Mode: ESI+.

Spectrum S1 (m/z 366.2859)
[81.070; 101 (C6H9+) / 97.064; 53 (C6H9O+) / 99.080; 341 (C6H11O+) / 101.096; 105 (C6H13O+) / 115.075; 383 (C6H11O2+) / 117.091; 101 (C6H13O2+) / 157.122; 1000 (C9H17O2+) / 160.953; 54 / 231.772; 62 / 349.259; 206 (C18H37O6+ (NH3 lost))]
Annotation: Ion C18H40NO6+, likely [M+NH4]+ of C18H36O6; structure open. (p = 0.95). Elutes at 245 s.
Ranked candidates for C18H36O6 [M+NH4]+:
- C=CCOCC(C)OCC(C)OCC(C)OCC(C)OCC(C)O 17%
- CC1COC(C)COC(C)COC(C)COC(C)COC(C)CO1 11%
- 1,5,9,13,17,21-hexaoxacyclotetracosane, C1COCCCOCCCOCCCOCCCOCCCOC1 7%
- C=CCOC(C)COC(C)COC(C)COC(C)COC(C)CO 4%
- none of these 61%

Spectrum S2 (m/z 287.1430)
[79.054; 281 (C6H7+) / 107.086; 418 (C8H11+ (C6H13O4P lost)) / 109.065; 50 (C7H9O+ (C7H15O3P lost)) / 175.016; 1000 (C6H8O4P+ (C8H16 lost)) / 231.078; 204 (C10H16O4P+ (C4H8 lost)) / 240.910; 63 / 274.291; 48 / 287.147; 199]
Annotation: Ion C14H24O4P+, likely [M+H]+ of C14H23O4P; structure open. (p = 0.93). Elutes at 233 s.
Ranked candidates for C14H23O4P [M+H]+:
- dibutyl phenyl phosphate, CCCCOP(=O)(OCCCC)Oc1ccccc1 20%
- none of these 80%

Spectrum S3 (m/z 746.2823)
[119.049; 91 (C8H7O+) / 147.044; 1000 (C9H7O2+) / 167.071; 83 (C9H11O3+) / 229.086; 52 (C14H13O3+) / 231.101; 62 (C14H15O3+) / 291.101; 56 (C19H15O3+) / 323.128; 57 (C20H19O4+) / 351.123; 115 (C21H19O5+) / 368.125; 67 / 383.149; 690 (C22H23O6+)]
Annotation: Ion C40H44NO13+, likely [M+NH4]+ of C40H40O13; structure open. (p = 0.99). Elutes at 264 s.
Ranked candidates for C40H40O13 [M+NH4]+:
- COc1cc(C2OC(c3cc(OC)c(O)c(OC)c3)C(COC(=O)C=Cc3ccc(O)cc3)C2COC(=O)C=Cc2ccc(O)cc2)cc(OC)c1O 30%
- COc1cc(C2OC(c3cc(OC)c(O)c(OC)c3)C(COC(=O)C=Cc3ccc(O)cc3)C2COC(=O)C=Cc2ccc(O)cc2)cc(CO)c1O 7%
- none of these 63%

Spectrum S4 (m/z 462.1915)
[107.049; 274 (C7H7O+) / 121.065; 391 (C8H9O+) / 201.055; 211 (C12H9O3+) / 257.060; 174 / 267.102; 199 (C17H15O3+ (C10H13NO3 lost)) / 277.086; 206 (C18H13O3+ (C9H15NO3 lost)) / 289.085; 258 (C19H13O3+ (C8H15NO3 lost)) / 295.096; 1000 (C18H15O4+ (C9H13NO2 lost)) / 307.096; 572 (C19H15O4+ (C8H13NO2 lost)) / 432.181; 252 (C26H26NO5+ (CH2O lost))]
Annotation: Ion C27H28NO6+, likely [M+H]+ of C27H27NO6; structure open. Class: 2-arylbenzofuran flavonoids. (p = 0.92). Elutes at 211 s.
Ranked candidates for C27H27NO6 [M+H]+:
- COc1cc(C=CC(=O)NCCc2ccc(O)cc2)cc2c1OC(c1ccc(O)cc1)C2CO (in silico) 15%
- none of these 85%

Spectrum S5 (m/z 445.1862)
[88.111; 24 / 119.086; 1000 (C9H11+) / 129.055; 43 (C6H9O3+) / 133.065; 127 (C9H9O+) / 135.080; 38 / 147.065; 59 (C6H11O4+) / 149.060; 114 (C9H9O2+) / 256.107; 30 / 277.296; 33]
Annotation: Ion formula C24H29O8+; adduct and structure open. (p = 0.99). Elutes at 240 s.

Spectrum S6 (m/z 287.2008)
[81.070; 25 (C6H9+) / 117.070; 19 (C9H9+ (C10H18O2 lost)) / 123.117; 26 (C9H15+ (C10H12O2 lost)) / 161.061; 25 (C10H9O2+ (C9H18 lost)) / 175.075; 19 (C11H11O2+ (C8H16 lost)) / 203.107; 28 (C13H15O2+ (C6H12 lost)) / 205.122; 161 (C13H17O2+ (C6H10 lost)) / 241.195; 37 (C18H25+ (CH2O2 lost)) / 259.171; 19 / 287.200; 1000 (C19H27O2+ precursor)]
Annotation: Ion formula C19H27O2+; adduct and structure open. (p = 0.99). Elutes at 256 s.

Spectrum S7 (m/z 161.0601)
[79.054; 79 (C6H7+ (C4H2O2 lost)) / 103.054; 148 (C8H7+ (C2H2O2 lost)) / 105.070; 1000 (C8H9+ (C2O2 lost)) / 115.054; 183 (C9H7+ (CH2O2 lost)) / 118.041; 42 / 133.065; 680 (C9H9O+ (CO lost)) / 143.060; 63 / 161.060; 195 (C10H9O2+ precursor)]
Annotation: Ion formula C10H9O2+; adduct and structure open. (p = 1.00). Elutes at 256 s.

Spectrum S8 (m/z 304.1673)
[101.977; 26 / 129.003; 24 / 175.016; 1000 (C6H8O4P+ (C8H19N lost)) / 231.078; 918 (C10H16O4P+ (C4H11N lost)) / 287.141; 148 (C14H24O4P+ (NH3 lost))]
Annotation: Ion C14H27NO4P+, likely [M+NH4]+ of C14H23O4P; structure open. (p = 0.97). Elutes at 232 s.
Ranked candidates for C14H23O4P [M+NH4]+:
- dibutyl phenyl phosphate, CCCCOP(=O)(OCCCC)Oc1ccccc1 10%
- (2,4-ditert-butylphenyl) dihydrogen phosphate, CC(C)(C)c1ccc(OP(=O)(O)O)c(C(C)(C)C)c1 9%
- (3,5-ditert-butylphenyl) dihydrogen phosphate, CC(C)(C)c1cc(OP(=O)(O)O)cc(C(C)(C)C)c1 5%
- none of these 76%

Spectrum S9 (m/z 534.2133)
[121.064; 48 (C8H9O+) / 137.060; 340 (C8H9O2+) / 161.060; 42 (C10H9O2+) / 201.054; 188 (C12H9O3+) / 277.087; 55 (C18H13O3+) / 290.056; 136 (C18H10O4+•) / 305.080; 451 (C19H13O4+) / 307.095; 33 / 309.113; 37 / 337.107; 1000 (C20H17O5+ (C10H15NO3 lost))]
Annotation: Ion formula C30H32NO8+; adduct and structure open. Class: 2-arylbenzofuran flavonoids. (p = 0.95). Elutes at 247 s.

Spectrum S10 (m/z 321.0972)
[161.060; 1000 (C10H9O2+ (C6H8O5 lost)) / 175.076; 330 (C11H11O2+ (C5H6O5 lost)) / 201.054; 375 (C12H9O3+ (C4H8O4 lost)) / 202.107; 89 / 205.050; 202 (C11H9O4+ (C5H8O3 lost)) / 219.065; 57 (C12H11O4+ (C4H6O3 lost)) / 229.050; 159 (C13H9O4+ (C3H8O3 lost)) / 247.060; 191 (C13H11O5+ (C3H6O2 lost)) / 277.108; 93 (C15H17O5+ (CO2 lost)) / 321.097; 90 (C16H17O7+ precursor)]
Annotation: Ion formula probably C16H17O7+. (p = 0.53). Elutes at 234 s.

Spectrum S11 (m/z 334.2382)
[116.071; 732 (C5H10NO2+) / 123.117; 45 (C9H15+) / 202.107; 42 / 219.175; 1000 (C15H23O+ (C5H9NO2 lost)) / 285.137; 43 / 311.116; 44 / 329.126; 51 / 334.237; 325 (C20H32NO3+ precursor)]
Annotation: Ion formula C20H32NO3+; adduct and structure open. (p = 0.99). Elutes at 249 s.

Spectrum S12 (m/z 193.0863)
[79.054; 24 / 103.054; 27 / 105.070; 452 (C8H9+ (C3H4O3 lost)) / 115.054; 75 (C9H7+ (C2H6O3 lost)) / 133.065; 608 (C9H9O+ (C2H4O2 lost)) / 143.060; 39 / 161.060; 1000 (C10H9O2+ (CH4O lost)) / 193.086; 88 (C11H13O3+ precursor)]
Annotation: Ion formula C11H13O3+; adduct and structure open. Class: Phenols. (p = 1.00). Elutes at 257 s.

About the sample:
Source: Zea mays
MS platform: Q-Exactive
Preparation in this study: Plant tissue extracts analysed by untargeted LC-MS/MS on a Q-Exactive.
Material: root
Time: time point T4
Treatment: uninoculated control
Title: Corn Time Laps II
Repository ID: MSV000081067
